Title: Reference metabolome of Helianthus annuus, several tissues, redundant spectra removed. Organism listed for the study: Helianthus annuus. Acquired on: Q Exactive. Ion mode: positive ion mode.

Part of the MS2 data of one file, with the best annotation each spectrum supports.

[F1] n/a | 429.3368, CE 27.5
67.055 63 [C5H7+]
81.071 100 [C6H9+]
91.055 67 [C7H7+]
93.070 80 [C7H9+]
95.086 57 [C7H11+]
105.070 92 [C8H9+]
107.086 58 [C8H11+]
119.086 60 [C9H11+]
133.101 72 [C10H13+]
267.211 58 [C20H27+]
Assignment: Likely formula C28H44O3 ([M+H]+, ion C28H45O3+). (p = 0.72)

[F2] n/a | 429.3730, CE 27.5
57.071 19 [C4H9+]
71.086 14 [C5H11+]
137.096 11 [C9H13O+]
149.096 15 [C10H13O+]
163.112 22 [C11H15O+]
165.091 100 [C10H13O2+]
177.091 11 [C11H13O2+]
191.107 10 [C12H15O2+]
205.123 12 [C13H17O2+]
429.373 54 [C29H49O2+ (precursor)]
Assignment: Ion formula C29H49O2+; adduct and structure open. (p = 0.99)

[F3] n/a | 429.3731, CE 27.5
57.071 19 [C4H9+]
71.086 13 [C5H11+]
137.096 11 [C9H13O+]
149.096 14 [C10H13O+]
163.112 21 [C11H15O+]
165.091 100 [C10H13O2+]
177.091 11 [C11H13O2+]
191.107 9 [C12H15O2+]
205.123 10 [C13H17O2+]
429.373 33 [C29H49O2+ (precursor)]
Assignment: Ion formula C29H49O2+; adduct and structure open. (p = 0.98)

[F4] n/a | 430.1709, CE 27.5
69.034 32 [C4H5O+]
81.034 36 [C5H5O+]
85.029 100 [C4H5O2+]
87.008 35 [C3H3O3+]
97.029 40 [C5H5O2+]
105.019 29 [C3H5O4+]
109.029 39 [C6H5O2+]
127.039 77 [C6H7O3+]
145.050 44 [C6H9O4+]
159.029 28 [C6H7O5+]
Assignment: Likely formula C19H24O10 ([M+NH4]+, ion C19H28NO10+). (p = 0.97).
Structure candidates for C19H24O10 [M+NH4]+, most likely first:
  C=CCc1ccc(OC2OC(COC(=O)CC(=O)O)C(O)C(O)C2O)c(OC)c1: 26%
  not listed: 74%

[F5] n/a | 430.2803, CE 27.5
67.055 7 [C5H7+]
86.061 20 [C4H8NO+]
91.055 8 [C7H7+]
95.086 14 [C7H11+]
98.097 9 [C6H12N+]
116.107 58 [C6H14NO+]
119.086 10 [C9H11+]
142.086 7 [C7H12NO2+]
280.191 7 [C16H26NO3+]
316.212 100 [C16H30NO5+]
Assignment: Likely formula C22H39NO7 ([M+H]+, ion C22H40NO7+). (p = 0.88)

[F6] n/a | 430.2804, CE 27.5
67.055 8 [C5H7+]
86.061 24 [C4H8NO+]
91.055 8 [C7H7+]
95.086 14 [C7H11+]
96.081 7 [C6H10N+]
98.097 9 [C6H12N+]
116.107 57 [C6H14NO+]
119.086 11 [C9H11+]
298.201 7
316.212 100 [C16H30NO5+]
Assignment: Likely formula C22H39NO7 ([M+H]+, ion C22H40NO7+). (p = 0.88)

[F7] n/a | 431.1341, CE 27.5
122.036 9
131.049 6 [C9H7O+]
137.060 100 [C8H9O2+]
175.075 6 [C11H11O2+]
203.070 6 [C12H11O3+]
249.091 5 [C17H13O2+]
267.102 6 [C17H15O3+]
277.086 12 [C18H13O3+]
309.112 8
431.133 8 [C22H23O9+ (precursor)]
Assignment: Likely formula C22H22O9 ([M+H]+, ion C22H23O9+). (p = 0.78)

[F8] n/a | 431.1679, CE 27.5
83.050 1 [C5H7O+]
313.106 4 [C16H18NaO5+]
331.115 11 [C16H20NaO6+]
413.158 9 [C21H26NaO7+]
431.168 100 [C21H28NaO8+ (precursor)]
Assignment: Ion formula C21H28NaO8+; adduct and structure open. (p = 0.98)
